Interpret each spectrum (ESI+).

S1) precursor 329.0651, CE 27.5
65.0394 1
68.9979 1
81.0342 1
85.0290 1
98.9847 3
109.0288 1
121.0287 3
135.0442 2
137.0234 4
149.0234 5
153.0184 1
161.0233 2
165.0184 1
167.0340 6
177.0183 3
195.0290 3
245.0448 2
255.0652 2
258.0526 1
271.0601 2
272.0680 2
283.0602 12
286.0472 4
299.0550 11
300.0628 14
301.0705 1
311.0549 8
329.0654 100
C17H13O7+; most likely C17H12O7 as [M+H]+. No structure assigned. Estimated probability 0.96.
Peak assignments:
  65.0394 C5H5+
  68.9979 C3HO2+
  81.0342 C5H5O+
  85.0290 C4H5O2+
  109.0288 C6H5O2+
  121.0287 C7H5O2+
  135.0442 C8H7O2+ loss of C9H6O5
  137.0234 C7H5O3+ loss of C10H8O4
  149.0234 C8H5O3+ loss of C9H8O4
  153.0184 C7H5O4+ loss of C10H8O3
  161.0233 C9H5O3+ loss of C8H8O4
  165.0184 C8H5O4+ loss of C9H8O3
  167.0340 C8H7O4+ loss of C9H6O3
  177.0183 C9H5O4+ loss of C8H8O3
  195.0290 C9H7O5+ loss of C8H6O2
  245.0448 C13H9O5+ loss of C4H4O2
  255.0652 C15H11O4+ loss of C2H2O3
  271.0601 C15H11O5+ loss of C2H2O2
  272.0680 C15H12O5+•
  283.0602 C16H11O5+ loss of CH2O2
  286.0472 C15H10O6+•
  299.0550 C16H11O6+ loss of CH2O
  300.0628 C16H12O6+•
  301.0705 C16H13O6+ loss of CO
  311.0549 C17H11O6+ loss of H2O
  329.0654 precursor

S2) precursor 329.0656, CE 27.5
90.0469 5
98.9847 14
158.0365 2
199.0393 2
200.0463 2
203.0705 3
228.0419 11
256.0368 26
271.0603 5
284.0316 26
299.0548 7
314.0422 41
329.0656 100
C17H13O7+; most likely C17H12O7 as [M+H]+. No structure assigned. Estimated probability 0.97.
Peak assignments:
  90.0469 C7H6+•
  199.0393 C12H7O3+ loss of C5H6O4
  228.0419 C13H8O4+•
  256.0368 C14H8O5+•
  271.0603 C15H11O5+ loss of C2H2O2
  284.0316 C15H8O6+•
  299.0548 C16H11O6+ loss of CH2O
  314.0422 C16H10O7+•
  329.0656 precursor

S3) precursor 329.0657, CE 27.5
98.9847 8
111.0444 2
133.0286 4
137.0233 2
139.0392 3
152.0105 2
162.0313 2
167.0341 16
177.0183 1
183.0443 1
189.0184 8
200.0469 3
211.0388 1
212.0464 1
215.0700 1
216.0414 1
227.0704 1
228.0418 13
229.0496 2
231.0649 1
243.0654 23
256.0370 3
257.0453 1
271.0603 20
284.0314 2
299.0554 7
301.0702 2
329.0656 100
C17H13O7+; most likely C17H12O7 as [M+H]+. No structure assigned. Estimated probability 1.00.
Peak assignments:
  111.0444 C6H7O2+
  133.0286 C8H5O2+ loss of C9H8O5
  137.0233 C7H5O3+ loss of C10H8O4
  139.0392 C7H7O3+ loss of C10H6O4
  167.0341 C8H7O4+ loss of C9H6O3
  177.0183 C9H5O4+ loss of C8H8O3
  183.0443 C12H7O2+ loss of C5H6O5
  200.0469 C12H8O3+•
  211.0388 C13H7O3+ loss of C4H6O4
  215.0700 C13H11O3+ loss of C4H2O4
  227.0704 C14H11O3+ loss of C3H2O4
  228.0418 C13H8O4+•
  229.0496 C13H9O4+ loss of C4H4O3
  231.0649 C13H11O4+ loss of C4H2O3
  243.0654 C14H11O4+ loss of C3H2O3
  256.0370 C14H8O5+•
  257.0453 C14H9O5+ loss of C3H4O2
  271.0603 C15H11O5+ loss of C2H2O2
  284.0314 C15H8O6+•
  299.0554 C16H11O6+ loss of CH2O
  301.0702 C16H13O6+ loss of CO
  329.0656 precursor

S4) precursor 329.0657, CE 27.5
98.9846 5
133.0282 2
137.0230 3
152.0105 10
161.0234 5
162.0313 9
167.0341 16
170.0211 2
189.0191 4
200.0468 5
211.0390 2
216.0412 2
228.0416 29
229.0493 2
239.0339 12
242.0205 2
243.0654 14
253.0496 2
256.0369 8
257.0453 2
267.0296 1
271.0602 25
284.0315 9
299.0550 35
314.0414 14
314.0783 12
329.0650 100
C17H13O7+; most likely C17H12O7 as [M+H]+. No structure assigned. Estimated probability 0.98.
Peak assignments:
  133.0282 C8H5O2+ loss of C9H8O5
  137.0230 C7H5O3+ loss of C10H8O4
  152.0105 C7H4O4+•
  161.0234 C9H5O3+ loss of C8H8O4
  162.0313 C9H6O3+•
  167.0341 C8H7O4+ loss of C9H6O3
  200.0468 C12H8O3+•
  211.0390 C13H7O3+ loss of C4H6O4
  228.0416 C13H8O4+•
  229.0493 C13H9O4+ loss of C4H4O3
  243.0654 C14H11O4+ loss of C3H2O3
  253.0496 C15H9O4+ loss of C2H4O3
  256.0369 C14H8O5+•
  257.0453 C14H9O5+ loss of C3H4O2
  271.0602 C15H11O5+ loss of C2H2O2
  284.0315 C15H8O6+•
  299.0550 C16H11O6+ loss of CH2O
  329.0650 precursor

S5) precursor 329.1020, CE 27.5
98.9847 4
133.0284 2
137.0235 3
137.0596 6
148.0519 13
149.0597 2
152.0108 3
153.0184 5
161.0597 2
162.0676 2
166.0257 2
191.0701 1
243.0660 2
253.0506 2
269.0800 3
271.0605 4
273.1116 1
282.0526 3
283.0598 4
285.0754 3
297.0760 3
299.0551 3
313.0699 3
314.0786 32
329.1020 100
C18H17O6+; most likely C18H16O6 as [M+H]+. No structure assigned. Class: Isoflavonoids. Estimated probability 1.00.
Peak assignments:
  133.0284 C8H5O2+ loss of C10H12O4
  137.0235 C7H5O3+ loss of C11H12O3
  137.0596 C8H9O2+ loss of C10H8O4
  148.0519 C9H8O2+•
  149.0597 C9H9O2+ loss of C9H8O4
  153.0184 C7H5O4+ loss of C11H12O2
  161.0597 C10H9O2+ loss of C8H8O4
  191.0701 C11H11O3+ loss of C7H6O3
  243.0660 C14H11O4+ loss of C4H6O2
  253.0506 C15H9O4+ loss of C3H8O2
  271.0605 C15H11O5+ loss of C3H6O
  273.1116 C16H17O4+ loss of C2O2
  283.0598 C16H11O5+ loss of C2H6O
  285.0754 C16H13O5+ loss of C2H4O
  297.0760 C17H13O5+ loss of CH4O
  299.0551 C16H11O6+ loss of C2H6
  314.0786 C17H14O6+•
  329.1020 precursor
Chance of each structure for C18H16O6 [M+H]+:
  11% COc1ccc(-c2coc3c(OC)c(O)ccc3c2=O)c(OC)c1 (in silico)
  10% 3-(2,4-dimethoxyphenyl)-6-hydroxy-7-methoxychromen-4-one, COc1ccc(-c2coc3cc(OC)c(O)cc3c2=O)c(OC)c1
  5% 3-(2,4-dimethoxyphenyl)-7-hydroxy-6-methoxychromen-4-one, COc1ccc(-c2coc3cc(O)c(OC)cc3c2=O)c(OC)c1
  74% none of these

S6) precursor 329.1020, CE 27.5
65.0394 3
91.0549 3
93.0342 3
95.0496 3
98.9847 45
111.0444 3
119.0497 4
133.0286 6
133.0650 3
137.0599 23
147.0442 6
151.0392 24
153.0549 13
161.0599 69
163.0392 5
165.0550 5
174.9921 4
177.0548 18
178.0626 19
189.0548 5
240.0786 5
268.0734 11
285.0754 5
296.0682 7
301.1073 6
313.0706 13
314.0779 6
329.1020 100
C18H17O6+; most likely C18H16O6 as [M+H]+. No structure assigned. Estimated probability 0.92.
Peak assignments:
  65.0394 C5H5+
  91.0549 C7H7+
  93.0342 C6H5O+
  95.0496 C6H7O+
  111.0444 C6H7O2+
  119.0497 C8H7O+
  133.0286 C8H5O2+ loss of C10H12O4
  133.0650 C9H9O+ loss of C9H8O5
  137.0599 C8H9O2+ loss of C10H8O4
  147.0442 C9H7O2+ loss of C9H10O4
  151.0392 C8H7O3+ loss of C10H10O3
  153.0549 C8H9O3+ loss of C10H8O3
  161.0599 C10H9O2+ loss of C8H8O4
  163.0392 C9H7O3+ loss of C9H10O3
  165.0550 C9H9O3+ loss of C9H8O3
  177.0548 C10H9O3+ loss of C8H8O3
  178.0626 C10H10O3+•
  189.0548 C11H9O3+ loss of C7H8O3
  268.0734 C16H12O4+•
  285.0754 C16H13O5+ loss of C2H4O
  296.0682 C17H12O5+•
  301.1073 C17H17O5+ loss of CO
  313.0706 C17H13O6+ loss of CH4
  329.1020 precursor

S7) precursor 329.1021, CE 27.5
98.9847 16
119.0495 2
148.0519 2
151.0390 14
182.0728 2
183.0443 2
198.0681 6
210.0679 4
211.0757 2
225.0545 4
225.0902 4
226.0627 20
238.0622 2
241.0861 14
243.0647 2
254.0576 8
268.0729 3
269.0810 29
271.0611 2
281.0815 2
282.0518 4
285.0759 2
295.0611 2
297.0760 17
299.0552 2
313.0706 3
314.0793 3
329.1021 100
C18H17O6+; most likely C18H16O6 as [M+H]+. No structure assigned. Estimated probability 1.00.
Peak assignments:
  119.0495 C8H7O+
  151.0390 C8H7O3+ loss of C10H10O3
  183.0443 C12H7O2+ loss of C6H10O4
  198.0681 C13H10O2+•
  210.0679 C14H10O2+•
  211.0757 C14H11O2+ loss of C4H6O4
  225.0545 C14H9O3+ loss of C4H8O3
  226.0627 C14H10O3+•
  241.0861 C15H13O3+ loss of C3H4O3
  243.0647 C14H11O4+ loss of C4H6O2
  254.0576 C15H10O4+•
  268.0729 C16H12O4+•
  269.0810 C16H13O4+ loss of C2H4O2
  271.0611 C15H11O5+ loss of C3H6O
  281.0815 C17H13O4+ loss of CH4O2
  282.0518 C16H10O5+•
  285.0759 C16H13O5+ loss of C2H4O
  295.0611 C17H11O5+ loss of CH6O
  297.0760 C17H13O5+ loss of CH4O
  299.0552 C16H11O6+ loss of C2H6
  313.0706 C17H13O6+ loss of CH4
  314.0793 C17H14O6+•
  329.1021 precursor

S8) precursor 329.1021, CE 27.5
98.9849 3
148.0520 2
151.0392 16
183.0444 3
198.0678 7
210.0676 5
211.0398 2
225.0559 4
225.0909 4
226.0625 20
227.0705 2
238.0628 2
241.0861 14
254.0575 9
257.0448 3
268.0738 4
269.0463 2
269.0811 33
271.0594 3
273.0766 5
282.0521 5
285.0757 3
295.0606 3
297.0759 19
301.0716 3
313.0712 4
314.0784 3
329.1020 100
C18H17O6+; most likely C18H16O6 as [M+H]+. No structure assigned. Estimated probability 0.99.
Peak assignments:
  151.0392 C8H7O3+ loss of C10H10O3
  183.0444 C12H7O2+ loss of C6H10O4
  198.0678 C13H10O2+•
  210.0676 C14H10O2+•
  211.0398 C13H7O3+ loss of C5H10O3
  225.0559 C14H9O3+ loss of C4H8O3
  225.0909 C15H13O2+ loss of C3H4O4
  226.0625 C14H10O3+•
  227.0705 C14H11O3+ loss of C4H6O3
  241.0861 C15H13O3+ loss of C3H4O3
  254.0575 C15H10O4+•
  257.0448 C14H9O5+ loss of C4H8O
  268.0738 C16H12O4+•
  269.0811 C16H13O4+ loss of C2H4O2
  273.0766 C15H13O5+ loss of C3H4O
  282.0521 C16H10O5+•
  285.0757 C16H13O5+ loss of C2H4O
  295.0606 C17H11O5+ loss of CH6O
  297.0759 C17H13O5+ loss of CH4O
  301.0716 C16H13O6+ loss of C2H4
  313.0712 C17H13O6+ loss of CH4
  329.1020 precursor

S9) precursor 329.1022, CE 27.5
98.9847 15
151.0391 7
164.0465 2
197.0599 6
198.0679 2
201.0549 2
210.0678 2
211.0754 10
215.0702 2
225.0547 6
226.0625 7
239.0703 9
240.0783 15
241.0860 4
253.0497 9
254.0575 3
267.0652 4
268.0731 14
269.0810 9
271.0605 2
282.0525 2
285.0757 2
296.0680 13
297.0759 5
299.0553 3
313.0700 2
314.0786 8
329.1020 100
C18H17O6+; most likely C18H16O6 as [M+H]+. No structure assigned. Estimated probability 1.00.
Peak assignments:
  151.0391 C8H7O3+ loss of C10H10O3
  164.0465 C9H8O3+•
  197.0599 C13H9O2+ loss of C5H8O4
  198.0679 C13H10O2+•
  201.0549 C12H9O3+ loss of C6H8O3
  210.0678 C14H10O2+•
  211.0754 C14H11O2+ loss of C4H6O4
  215.0702 C13H11O3+ loss of C5H6O3
  225.0547 C14H9O3+ loss of C4H8O3
  226.0625 C14H10O3+•
  239.0703 C15H11O3+ loss of C3H6O3
  240.0783 C15H12O3+•
  241.0860 C15H13O3+ loss of C3H4O3
  253.0497 C15H9O4+ loss of C3H8O2
  254.0575 C15H10O4+•
  267.0652 C16H11O4+ loss of C2H6O2
  268.0731 C16H12O4+•
  269.0810 C16H13O4+ loss of C2H4O2
  271.0605 C15H11O5+ loss of C3H6O
  282.0525 C16H10O5+•
  285.0757 C16H13O5+ loss of C2H4O
  296.0680 C17H12O5+•
  297.0759 C17H13O5+ loss of CH4O
  299.0553 C16H11O6+ loss of C2H6
  314.0786 C17H14O6+•
  329.1020 precursor
Chance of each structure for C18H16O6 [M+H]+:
  13% COc1ccc2c(=O)c(-c3cc(O)c(OC)c(OC)c3)coc2c1 (in silico)
  4% COc1ccc2c(=O)c(-c3cc(OC)c(O)c(OC)c3)coc2c1 (in silico)
  83% none of these

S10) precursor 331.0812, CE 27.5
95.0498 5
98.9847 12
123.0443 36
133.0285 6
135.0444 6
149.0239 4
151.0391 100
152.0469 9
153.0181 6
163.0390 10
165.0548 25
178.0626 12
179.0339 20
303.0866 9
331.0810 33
Ion formula C17H15O7+; adduct and structure open. Estimated probability 0.99.
Peak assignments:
  95.0498 C6H7O+
  123.0443 C7H7O2+
  133.0285 C8H5O2+ loss of C9H10O5
  135.0444 C8H7O2+ loss of C9H8O5
  149.0239 C8H5O3+ loss of C9H10O4
  151.0391 C8H7O3+ loss of C9H8O4
  153.0181 C7H5O4+ loss of C10H10O3
  163.0390 C9H7O3+ loss of C8H8O4
  165.0548 C9H9O3+ loss of C8H6O4
  178.0626 C10H10O3+•
  179.0339 C9H7O4+ loss of C8H8O3
  303.0866 C16H15O6+ loss of CO
  331.0810 precursor

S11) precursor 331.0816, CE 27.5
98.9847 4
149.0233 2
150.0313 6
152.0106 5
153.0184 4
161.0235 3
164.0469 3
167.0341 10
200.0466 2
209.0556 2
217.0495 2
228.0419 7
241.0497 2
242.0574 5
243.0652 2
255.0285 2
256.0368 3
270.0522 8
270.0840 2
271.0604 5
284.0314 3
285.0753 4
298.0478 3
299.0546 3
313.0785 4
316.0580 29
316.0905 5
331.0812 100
Ion formula C17H15O7+; adduct and structure open. Estimated probability 1.00.
Peak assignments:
  149.0233 C8H5O3+ loss of C9H10O4
  150.0313 C8H6O3+•
  152.0106 C7H4O4+•
  153.0184 C7H5O4+ loss of C10H10O3
  161.0235 C9H5O3+ loss of C8H10O4
  164.0469 C9H8O3+•
  167.0341 C8H7O4+ loss of C9H8O3
  217.0495 C12H9O4+ loss of C5H6O3
  228.0419 C13H8O4+•
  241.0497 C14H9O4+ loss of C3H6O3
  242.0574 C14H10O4+•
  243.0652 C14H11O4+ loss of C3H4O3
  256.0368 C14H8O5+•
  270.0522 C15H10O5+•
  271.0604 C15H11O5+ loss of C2H4O2
  284.0314 C15H8O6+•
  285.0753 C16H13O5+ loss of CH2O2
  298.0478 C16H10O6+•
  299.0546 C16H11O6+ loss of CH4O
  316.0580 C16H12O7+•
  331.0812 precursor

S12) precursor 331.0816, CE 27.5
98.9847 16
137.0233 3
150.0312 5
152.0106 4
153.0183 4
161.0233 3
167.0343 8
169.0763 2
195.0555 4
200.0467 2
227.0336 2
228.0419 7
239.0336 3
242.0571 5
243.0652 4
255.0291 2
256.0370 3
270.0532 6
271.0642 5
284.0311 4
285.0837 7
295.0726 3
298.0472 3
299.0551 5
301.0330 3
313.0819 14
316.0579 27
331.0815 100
Ion formula C17H15O7+; adduct and structure open. Estimated probability 0.95.
Peak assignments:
  137.0233 C7H5O3+ loss of C10H10O4
  150.0312 C8H6O3+•
  152.0106 C7H4O4+•
  153.0183 C7H5O4+ loss of C10H10O3
  161.0233 C9H5O3+ loss of C8H10O4
  167.0343 C8H7O4+ loss of C9H8O3
  227.0336 C13H7O4+ loss of C4H8O3
  228.0419 C13H8O4+•
  242.0571 C14H10O4+•
  243.0652 C14H11O4+ loss of C3H4O3
  256.0370 C14H8O5+•
  270.0532 C15H10O5+•
  284.0311 C15H8O6+•
  298.0472 C16H10O6+•
  299.0551 C16H11O6+ loss of CH4O
  316.0579 C16H12O7+•
  331.0815 precursor

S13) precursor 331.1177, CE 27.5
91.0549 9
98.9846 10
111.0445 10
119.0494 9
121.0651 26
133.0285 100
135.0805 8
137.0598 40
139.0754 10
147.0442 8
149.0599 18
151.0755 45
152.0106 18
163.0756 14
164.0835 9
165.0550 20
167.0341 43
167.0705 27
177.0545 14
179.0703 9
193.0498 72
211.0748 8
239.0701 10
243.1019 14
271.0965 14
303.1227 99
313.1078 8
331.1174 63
C18H19O6+; most likely C18H18O6 as [M+H]+. No structure assigned. Estimated probability 0.83.
Peak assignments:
  91.0549 C7H7+
  111.0445 C6H7O2+
  119.0494 C8H7O+
  121.0651 C8H9O+
  133.0285 C8H5O2+ loss of C10H14O4
  135.0805 C9H11O+ loss of C9H8O5
  137.0598 C8H9O2+ loss of C10H10O4
  139.0754 C8H11O2+ loss of C10H8O4
  147.0442 C9H7O2+ loss of C9H12O4
  149.0599 C9H9O2+ loss of C9H10O4
  151.0755 C9H11O2+ loss of C9H8O4
  152.0106 C7H4O4+•
  163.0756 C10H11O2+ loss of C8H8O4
  165.0550 C9H9O3+ loss of C9H10O3
  167.0341 C8H7O4+ loss of C10H12O2
  167.0705 C9H11O3+ loss of C9H8O3
  177.0545 C10H9O3+ loss of C8H10O3
  179.0703 C10H11O3+ loss of C8H8O3
  193.0498 C10H9O4+ loss of C8H10O2
  211.0748 C14H11O2+ loss of C4H8O4
  239.0701 C15H11O3+ loss of C3H8O3
  243.1019 C15H15O3+ loss of C3H4O3
  271.0965 C16H15O4+ loss of C2H4O2
  303.1227 C17H19O5+ loss of CO
  313.1078 C18H17O5+ loss of H2O
  331.1174 precursor

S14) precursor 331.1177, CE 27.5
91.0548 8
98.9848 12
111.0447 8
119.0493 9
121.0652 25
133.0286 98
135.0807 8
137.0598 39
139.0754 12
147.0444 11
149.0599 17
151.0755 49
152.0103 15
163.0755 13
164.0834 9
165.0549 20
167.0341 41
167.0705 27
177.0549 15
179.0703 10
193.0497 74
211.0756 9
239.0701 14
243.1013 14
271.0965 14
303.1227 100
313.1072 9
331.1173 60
C18H19O6+; most likely C18H18O6 as [M+H]+. No structure assigned. Estimated probability 0.83.
Peak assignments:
  91.0548 C7H7+
  111.0447 C6H7O2+
  119.0493 C8H7O+
  121.0652 C8H9O+
  133.0286 C8H5O2+ loss of C10H14O4
  135.0807 C9H11O+ loss of C9H8O5
  137.0598 C8H9O2+ loss of C10H10O4
  139.0754 C8H11O2+ loss of C10H8O4
  147.0444 C9H7O2+ loss of C9H12O4
  149.0599 C9H9O2+ loss of C9H10O4
  151.0755 C9H11O2+ loss of C9H8O4
  152.0103 C7H4O4+•
  163.0755 C10H11O2+ loss of C8H8O4
  165.0549 C9H9O3+ loss of C9H10O3
  167.0341 C8H7O4+ loss of C10H12O2
  167.0705 C9H11O3+ loss of C9H8O3
  177.0549 C10H9O3+ loss of C8H10O3
  179.0703 C10H11O3+ loss of C8H8O3
  193.0497 C10H9O4+ loss of C8H10O2
  211.0756 C14H11O2+ loss of C4H8O4
  239.0701 C15H11O3+ loss of C3H8O3
  243.1013 C15H15O3+ loss of C3H4O3
  271.0965 C16H15O4+ loss of C2H4O2
  303.1227 C17H19O5+ loss of CO
  313.1072 C18H17O5+ loss of H2O
  331.1173 precursor

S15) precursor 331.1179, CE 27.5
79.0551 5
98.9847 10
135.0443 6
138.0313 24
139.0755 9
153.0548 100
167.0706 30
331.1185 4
C18H19O6+; most likely C18H18O6 as [M+H]+. No structure assigned. Estimated probability 0.84.
Peak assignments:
  79.0551 C6H7+
  135.0443 C8H7O2+ loss of C10H12O4
  138.0313 C7H6O3+•
  139.0755 C8H11O2+ loss of C10H8O4
  153.0548 C8H9O3+ loss of C10H10O3
  167.0706 C9H11O3+ loss of C9H8O3
  331.1185 precursor

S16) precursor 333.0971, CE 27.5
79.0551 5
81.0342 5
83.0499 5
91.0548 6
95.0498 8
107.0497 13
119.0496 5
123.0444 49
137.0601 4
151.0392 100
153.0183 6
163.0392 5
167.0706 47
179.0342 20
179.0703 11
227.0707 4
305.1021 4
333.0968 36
C17H17O7+; most likely C17H16O7 as [M+H]+. No structure assigned. Class: Isoflavonoids. Estimated probability 0.98.
Peak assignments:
  79.0551 C6H7+
  81.0342 C5H5O+
  83.0499 C5H7O+
  91.0548 C7H7+
  95.0498 C6H7O+
  107.0497 C7H7O+
  119.0496 C8H7O+
  123.0444 C7H7O2+
  137.0601 C8H9O2+ loss of C9H8O5
  151.0392 C8H7O3+ loss of C9H10O4
  153.0183 C7H5O4+ loss of C10H12O3
  163.0392 C9H7O3+ loss of C8H10O4
  167.0706 C9H11O3+ loss of C8H6O4
  179.0342 C9H7O4+ loss of C8H10O3
  179.0703 C10H11O3+ loss of C7H6O4
  227.0707 C14H11O3+ loss of C3H6O4
  305.1021 C16H17O6+ loss of CO
  333.0968 precursor

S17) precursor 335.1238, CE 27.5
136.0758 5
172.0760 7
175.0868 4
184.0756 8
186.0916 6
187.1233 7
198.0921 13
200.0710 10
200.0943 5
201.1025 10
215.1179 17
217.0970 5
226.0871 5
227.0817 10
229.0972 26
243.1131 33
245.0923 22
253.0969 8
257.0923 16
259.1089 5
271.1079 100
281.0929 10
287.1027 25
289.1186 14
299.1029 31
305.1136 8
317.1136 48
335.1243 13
C16H19N2O6+; most likely C16H18N2O6 as [M+H]+. No structure assigned. Estimated probability 0.84.
Peak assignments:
  136.0758 C8H10NO+ loss of C8H9NO5
  172.0760 C11H10NO+ loss of C5H9NO5
  175.0868 C10H11N2O+ loss of C6H8O5
  184.0756 C12H10NO+ loss of C4H9NO5
  186.0916 C12H12NO+ loss of C4H7NO5
  187.1233 C12H15N2+ loss of C4H4O6
  198.0921 C13H12NO+ loss of C3H7NO5
  200.0710 C12H10NO2+ loss of C4H9NO4
  201.1025 C12H13N2O+ loss of C4H6O5
  215.1179 C13H15N2O+ loss of C3H4O5
  217.0970 C12H13N2O2+ loss of C4H6O4
  226.0871 C14H12NO2+ loss of C2H7NO4
  227.0817 C13H11N2O2+ loss of C3H8O4
  229.0972 C13H13N2O2+ loss of C3H6O4
  243.1131 C14H15N2O2+ loss of C2H4O4
  245.0923 C13H13N2O3+ loss of C3H6O3
  253.0969 C15H13N2O2+ loss of CH6O4
  257.0923 C14H13N2O3+ loss of C2H6O3
  259.1089 C14H15N2O3+ loss of C2H4O3
  271.1079 C15H15N2O3+ loss of CH2O2 + H2O
  281.0929 C16H13N2O3+ loss of 3 H2O
  287.1027 C15H15N2O4+ loss of CH4O2
  289.1186 C15H17N2O4+ loss of CH2O2
  299.1029 C16H15N2O4+ loss of 2 H2O
  305.1136 C15H17N2O5+ loss of CH2O
  317.1136 C16H17N2O5+ loss of H2O
  335.1243 precursor

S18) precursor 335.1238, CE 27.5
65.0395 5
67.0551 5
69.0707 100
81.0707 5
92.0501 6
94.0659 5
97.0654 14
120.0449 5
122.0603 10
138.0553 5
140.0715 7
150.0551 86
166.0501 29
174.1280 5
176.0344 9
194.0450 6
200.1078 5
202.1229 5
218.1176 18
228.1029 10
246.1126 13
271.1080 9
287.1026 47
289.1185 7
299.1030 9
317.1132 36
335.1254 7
Ion formula C16H19N2O6+; adduct and structure open. Estimated probability 0.95.
Peak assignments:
  65.0395 C5H5+
  67.0551 C5H7+
  69.0707 C5H9+
  81.0707 C6H9+
  92.0501 C6H6N+
  94.0659 C6H8N+
  97.0654 C6H9O+
  120.0449 C7H6NO+
  122.0603 C7H8NO+
  138.0553 C7H8NO2+ loss of C9H11NO4
  140.0715 C7H10NO2+ loss of C9H9NO4
  150.0551 C8H8NO2+ loss of C8H11NO4
  166.0501 C8H8NO3+ loss of C8H11NO3
  174.1280 C12H16N+ loss of C4H3NO6
  176.0344 C9H6NO3+ loss of C7H13NO3
  194.0450 C9H8NO4+ loss of C7H11NO2
  200.1078 C13H14NO+ loss of C3H5NO5
  202.1229 C13H16NO+ loss of C3H3NO5
  218.1176 C13H16NO2+ loss of C3H3NO4
  228.1029 C14H14NO2+ loss of C2H5NO4
  246.1126 C14H16NO3+ loss of C2H3NO3
  271.1080 C15H15N2O3+ loss of CH2O2 + H2O
  287.1026 C15H15N2O4+ loss of CH4O2
  289.1185 C15H17N2O4+ loss of CH2O2
  299.1030 C16H15N2O4+ loss of 2 H2O
  317.1132 C16H17N2O5+ loss of H2O
  335.1254 precursor

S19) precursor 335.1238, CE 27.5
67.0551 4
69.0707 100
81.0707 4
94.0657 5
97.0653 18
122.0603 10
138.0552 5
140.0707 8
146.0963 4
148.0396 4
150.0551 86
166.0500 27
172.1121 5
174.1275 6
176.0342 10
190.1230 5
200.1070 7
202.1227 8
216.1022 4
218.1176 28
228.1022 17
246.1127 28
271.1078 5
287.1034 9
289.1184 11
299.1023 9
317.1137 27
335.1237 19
Ion formula C16H19N2O6+; adduct and structure open. Estimated probability 0.95.
Peak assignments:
  67.0551 C5H7+
  69.0707 C5H9+
  81.0707 C6H9+
  94.0657 C6H8N+
  97.0653 C6H9O+
  122.0603 C7H8NO+
  138.0552 C7H8NO2+ loss of C9H11NO4
  140.0707 C7H10NO2+ loss of C9H9NO4
  146.0963 C10H12N+ loss of C6H7NO6
  148.0396 C8H6NO2+ loss of C8H13NO4
  150.0551 C8H8NO2+ loss of C8H11NO4
  166.0500 C8H8NO3+ loss of C8H11NO3
  172.1121 C12H14N+ loss of C4H5NO6
  174.1275 C12H16N+ loss of C4H3NO6
  176.0342 C9H6NO3+ loss of C7H13NO3
  190.1230 C12H16NO+ loss of C4H3NO5
  200.1070 C13H14NO+ loss of C3H5NO5
  202.1227 C13H16NO+ loss of C3H3NO5
  216.1022 C13H14NO2+ loss of C3H5NO4
  218.1176 C13H16NO2+ loss of C3H3NO4
  228.1022 C14H14NO2+ loss of C2H5NO4
  246.1127 C14H16NO3+ loss of C2H3NO3
  271.1078 C15H15N2O3+ loss of CH2O2 + H2O
  287.1034 C15H15N2O4+ loss of CH4O2
  289.1184 C15H17N2O4+ loss of CH2O2
  299.1023 C16H15N2O4+ loss of 2 H2O
  317.1137 C16H17N2O5+ loss of H2O
  335.1237 precursor

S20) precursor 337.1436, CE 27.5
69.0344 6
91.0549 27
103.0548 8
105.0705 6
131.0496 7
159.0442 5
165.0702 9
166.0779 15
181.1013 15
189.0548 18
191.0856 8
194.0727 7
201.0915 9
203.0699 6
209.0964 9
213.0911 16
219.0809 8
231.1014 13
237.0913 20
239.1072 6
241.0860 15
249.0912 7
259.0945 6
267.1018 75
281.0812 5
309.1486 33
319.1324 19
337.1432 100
Ion formula C21H21O4+; adduct and structure open. Estimated probability 1.00.
Peak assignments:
  69.0344 C4H5O+
  91.0549 C7H7+
  103.0548 C8H7+
  105.0705 C8H9+
  131.0496 C9H7O+
  159.0442 C10H7O2+ loss of C11H14O2
  165.0702 C13H9+ loss of C8H12O4
  166.0779 C13H10+•
  181.1013 C14H13+ loss of C7H8O4
  189.0548 C11H9O3+ loss of C10H12O
  191.0856 C15H11+ loss of C6H10O4
  201.0915 C13H13O2+ loss of C8H8O2
  203.0699 C12H11O3+ loss of C9H10O
  209.0964 C15H13O+ loss of C6H8O3
  213.0911 C14H13O2+ loss of C7H8O2
  219.0809 C16H11O+ loss of C5H10O3
  231.1014 C14H15O3+ loss of C7H6O
  237.0913 C16H13O2+ loss of C5H8O2
  239.1072 C16H15O2+ loss of C5H6O2
  241.0860 C15H13O3+ loss of C6H8O
  249.0912 C17H13O2+ loss of C4H8O2
  267.1018 C17H15O3+ loss of C4H6O
  281.0812 C17H13O4+ loss of C4H8
  309.1486 C20H21O3+ loss of CO
  319.1324 C21H19O3+ loss of H2O
  337.1432 precursor

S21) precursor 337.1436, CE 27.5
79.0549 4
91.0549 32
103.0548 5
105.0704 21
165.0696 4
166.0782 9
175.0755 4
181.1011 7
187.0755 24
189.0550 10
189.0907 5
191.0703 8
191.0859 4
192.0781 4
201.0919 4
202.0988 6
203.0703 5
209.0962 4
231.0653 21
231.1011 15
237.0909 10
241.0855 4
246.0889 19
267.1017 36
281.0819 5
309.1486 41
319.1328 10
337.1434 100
Ion formula C21H21O4+; adduct and structure open. Estimated probability 1.00.
Peak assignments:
  79.0549 C6H7+
  91.0549 C7H7+
  103.0548 C8H7+
  105.0704 C8H9+
  165.0696 C13H9+ loss of C8H12O4
  166.0782 C13H10+•
  175.0755 C11H11O2+ loss of C10H10O2
  181.1011 C14H13+ loss of C7H8O4
  187.0755 C12H11O2+ loss of C9H10O2
  189.0550 C11H9O3+ loss of C10H12O
  189.0907 C12H13O2+ loss of C9H8O2
  191.0703 C11H11O3+ loss of C10H10O
  191.0859 C15H11+ loss of C6H10O4
  192.0781 C11H12O3+•
  201.0919 C13H13O2+ loss of C8H8O2
  202.0988 C13H14O2+•
  203.0703 C12H11O3+ loss of C9H10O
  209.0962 C15H13O+ loss of C6H8O3
  231.0653 C13H11O4+ loss of C8H10
  231.1011 C14H15O3+ loss of C7H6O
  237.0909 C16H13O2+ loss of C5H8O2
  241.0855 C15H13O3+ loss of C6H8O
  246.0889 C14H14O4+•
  267.1017 C17H15O3+ loss of C4H6O
  281.0819 C17H13O4+ loss of C4H8
  309.1486 C20H21O3+ loss of CO
  319.1328 C21H19O3+ loss of H2O
  337.1434 precursor

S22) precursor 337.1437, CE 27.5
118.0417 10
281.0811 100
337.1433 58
Ion formula C21H21O4+; adduct and structure open. Estimated probability 0.99.
Peak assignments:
  281.0811 C17H13O4+ loss of C4H8
  337.1433 precursor
Chance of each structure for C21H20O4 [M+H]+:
  11% COc1ccc(-c2cc(=O)oc3cc4c(cc23)CCC(C)(C)O4)cc1
  89% none of these

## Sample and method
Organism listed for the study: Amorpha fruticosa
Acquired on: Q Exactive
Data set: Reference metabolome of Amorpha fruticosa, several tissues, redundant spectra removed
